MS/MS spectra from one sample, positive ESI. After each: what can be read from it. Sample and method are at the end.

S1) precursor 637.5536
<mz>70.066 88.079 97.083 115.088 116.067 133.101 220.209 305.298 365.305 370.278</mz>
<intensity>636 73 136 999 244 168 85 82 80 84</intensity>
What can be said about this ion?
C38H73N2O5+; most likely C38H72N2O5 as [M+H]+. No structure assigned. tR 30.4 min.
Ranked candidates for C38H72N2O5 [M+H]+: CCCCCCCC=CCCCCCCCC(=O)OC(CCCCCCCC)CCCCCCC(=O)NC(CCCN)C(=O)O (30%); CCCCCCC=CCCCCCCCC(=O)OC(CCCCCCCC)CCCCCCCC(=O)NC(CCCN)C(=O)O (4%); CCCCCC=CCCCCCCCC(=O)OC(CCCCCCCCC)CCCCCCCC(=O)NC(CCCN)C(=O)O (3%); not listed (63%)

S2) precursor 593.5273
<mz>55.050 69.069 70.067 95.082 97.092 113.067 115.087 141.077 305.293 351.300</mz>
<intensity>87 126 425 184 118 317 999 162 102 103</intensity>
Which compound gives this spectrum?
Composition C36H69N2O4+; not identified further. Another ion of the same compound would help confirm this. tR 31.1 min.

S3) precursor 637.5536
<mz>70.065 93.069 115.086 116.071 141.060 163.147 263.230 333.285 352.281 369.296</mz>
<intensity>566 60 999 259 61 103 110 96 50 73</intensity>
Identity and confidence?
C38H73N2O5+; most likely C38H72N2O5 as [M+H]+. No structure assigned. tR 31.3 min.
Ranked candidates for C38H72N2O5 [M+H]+: CCCCCCCC=CCCCCCCCC(=O)OC(CCCCCCCC)CCCCCCC(=O)NC(CCCN)C(=O)O (30%); CCCCCCC=CCCCCCCCC(=O)OC(CCCCCCCC)CCCCCCCC(=O)NC(CCCN)C(=O)O (4%); CCCCCC=CCCCCCCCC(=O)OC(CCCCCCCCC)CCCCCCCC(=O)NC(CCCN)C(=O)O (3%); not listed (63%)

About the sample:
Sample origin: Streptomyces sp.
Instrument: 6530A Q-TOF LC/MS
This injection: latitude and longitude as deposited: 26.59 N, 102.03 W; strain: CC228A
Dataset: Mexican Actinobacterial Isolates
Keywords: Streptomyces, Nocardia, Natural products
